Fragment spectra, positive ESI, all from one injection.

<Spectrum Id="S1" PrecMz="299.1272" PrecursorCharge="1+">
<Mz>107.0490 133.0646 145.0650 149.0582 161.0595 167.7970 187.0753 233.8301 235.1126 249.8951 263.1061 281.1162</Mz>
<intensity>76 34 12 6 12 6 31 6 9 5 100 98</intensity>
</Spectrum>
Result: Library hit: Enterolactone; C18H18O4; [M+H]+; c1(CC2COC(=O)C2Cc2cccc(O)c2)cccc(O)c1. It comes off at 196 s.
Peaks: 281.1162 C18H17O3+; 263.1061 C18H15O2+; 187.0753 C12H11O2+; 161.0595 C10H9O2+; 145.0650 C10H9O+; 133.0646 C9H9O+; 107.0490 C7H7O+ (*Cc1cccc(O)c1)

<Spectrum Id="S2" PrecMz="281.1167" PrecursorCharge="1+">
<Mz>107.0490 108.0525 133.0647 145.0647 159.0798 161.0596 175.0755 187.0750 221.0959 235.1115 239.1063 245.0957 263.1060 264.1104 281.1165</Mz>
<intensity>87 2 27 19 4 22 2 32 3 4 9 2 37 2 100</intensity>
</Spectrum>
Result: Composition C18H17O3+; not identified further. (p = 1.00). It comes off at 195 s.
Peaks: 281.1165 C18H17O3+ (precursor); 263.1060 C18H15O2+; 239.1063 C16H15O2+; 235.1115 C17H15O+; 187.0750 C12H11O2+; 161.0596 C10H9O2+; 159.0798 C11H11O+; 145.0647 C10H9O+; 133.0647 C9H9O+; 107.0490 C7H7O+

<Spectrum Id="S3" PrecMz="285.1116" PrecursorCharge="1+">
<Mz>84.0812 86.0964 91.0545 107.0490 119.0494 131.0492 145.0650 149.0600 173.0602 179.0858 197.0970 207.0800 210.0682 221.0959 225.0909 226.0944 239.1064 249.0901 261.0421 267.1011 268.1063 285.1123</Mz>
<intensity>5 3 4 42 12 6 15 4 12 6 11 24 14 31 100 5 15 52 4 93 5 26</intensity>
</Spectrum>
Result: Composition C17H17O4+; not identified further. (p = 1.00). It comes off at 196 s.
Peaks: 285.1123 C17H17O4+ (precursor); 267.1011 C17H15O3+; 249.0901 C17H13O2+; 239.1064 C16H15O2+; 225.0909 C15H13O2+; 221.0959 C16H13O+; 210.0682 C14H10O2+•; 207.0800 C15H11O+; 179.0858 C14H11+; 173.0602 C11H9O2+; 145.0650 C10H9O+; 131.0492 C9H7O+; 119.0494 C8H7O+; 107.0490 C7H7O+

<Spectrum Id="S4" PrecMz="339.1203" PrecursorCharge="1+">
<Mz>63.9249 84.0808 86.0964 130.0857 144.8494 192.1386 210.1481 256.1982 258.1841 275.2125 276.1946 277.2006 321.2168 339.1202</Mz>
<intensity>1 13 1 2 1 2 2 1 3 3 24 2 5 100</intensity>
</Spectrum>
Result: Unassigned. It comes off at 195 s.

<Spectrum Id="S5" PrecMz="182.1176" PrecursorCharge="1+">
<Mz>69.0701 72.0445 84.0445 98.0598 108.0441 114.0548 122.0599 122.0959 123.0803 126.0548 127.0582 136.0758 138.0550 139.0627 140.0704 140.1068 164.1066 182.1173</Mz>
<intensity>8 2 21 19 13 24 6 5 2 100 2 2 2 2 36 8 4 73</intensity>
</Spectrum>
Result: Composition C10H16NO2+; not identified further. (p = 1.00). It comes off at 193 s.
Peaks: 182.1173 C10H16NO2+ (precursor); 164.1066 C10H14NO+; 140.1068 C8H14NO+; 140.0704 C7H10NO2+; 126.0548 C6H8NO2+; 122.0959 C8H12N+; 122.0599 C7H8NO+; 114.0548 C5H8NO2+; 108.0441 C6H6NO+; 98.0598 C5H8NO+; 84.0445 C4H6NO+; 69.0701 C5H9+

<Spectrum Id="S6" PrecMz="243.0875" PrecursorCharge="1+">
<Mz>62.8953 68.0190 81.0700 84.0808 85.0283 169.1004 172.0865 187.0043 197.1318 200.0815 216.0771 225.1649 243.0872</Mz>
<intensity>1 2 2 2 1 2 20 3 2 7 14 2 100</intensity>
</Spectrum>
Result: [M+H]+ of C12H10N4O2: lumichrome, Cc1cc2nc3[nH]c(=O)[nH]c(=O)c3nc2cc1C. (p = 0.90). It comes off at 195 s.
Peaks: 243.0872 C12H11N4O2+ (precursor); 216.0771 C11H10N3O2+; 200.0815 C11H10N3O+; 172.0865 C10H10N3+; 85.0283 C4H5O2+
Structure candidates for C12H10N4O2 [M+H]+, most likely first: lumichrome, Cc1cc2nc3[nH]c(=O)[nH]c(=O)c3nc2cc1C: 0.90; something else: 0.10

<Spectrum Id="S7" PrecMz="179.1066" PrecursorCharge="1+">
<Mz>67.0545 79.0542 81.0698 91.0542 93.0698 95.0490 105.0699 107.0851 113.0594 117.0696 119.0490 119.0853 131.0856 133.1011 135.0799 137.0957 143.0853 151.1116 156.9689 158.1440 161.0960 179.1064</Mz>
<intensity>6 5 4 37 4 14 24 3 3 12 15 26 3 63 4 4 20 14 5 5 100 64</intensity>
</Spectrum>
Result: Ion C11H15O2+, likely [M+H]+ of C11H14O2; structure open. (p = 0.81). It comes off at 192 s.
Peaks: 179.1064 C11H15O2+ (precursor); 161.0960 C11H13O+; 151.1116 C10H15O+; 143.0853 C11H11+; 133.1011 C10H13+; 119.0853 C9H11+; 119.0490 C8H7O+; 117.0696 C9H9+; 105.0699 C8H9+; 95.0490 C6H7O+; 91.0542 C7H7+; 79.0542 C6H7+; 67.0545 C5H7+

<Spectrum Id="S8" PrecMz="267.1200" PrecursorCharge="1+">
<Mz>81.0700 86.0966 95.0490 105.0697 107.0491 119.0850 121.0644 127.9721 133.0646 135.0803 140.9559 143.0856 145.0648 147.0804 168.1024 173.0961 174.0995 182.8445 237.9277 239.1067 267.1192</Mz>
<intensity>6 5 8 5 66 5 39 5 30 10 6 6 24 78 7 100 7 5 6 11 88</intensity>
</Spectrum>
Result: Composition C12H20NaO5+; not identified further. Another ion of the same compound would help confirm this. (p = 0.92). It comes off at 193 s.
Peaks: 267.1192 C12H20NaO5+ (precursor); 173.0961 C12H13O+; 147.0804 C10H11O+; 145.0648 C10H9O+; 143.0856 C11H11+; 135.0803 C9H11O+; 133.0646 C9H9O+; 121.0644 C8H9O+; 119.0850 C9H11+; 107.0491 C7H7O+; 105.0697 C8H9+; 95.0490 C6H7O+; 81.0700 C6H9+

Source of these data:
Organism or sample type: Mus musculus
Acquired on: Q Exactive
Run details: sleep: sleep deprivation; latitude and longitude as deposited: 42.06 N, 87.67 W; method: C18 reverse phase, positive mode, Q Exactive; treatment: MV; material: stool; extract: methanol-water (1:1); strain: C57BL/6N; time: post stress
Data set: ONR Primary - Stool
Tags: sleep, GNPS, ONR, Stool, Metabolomics
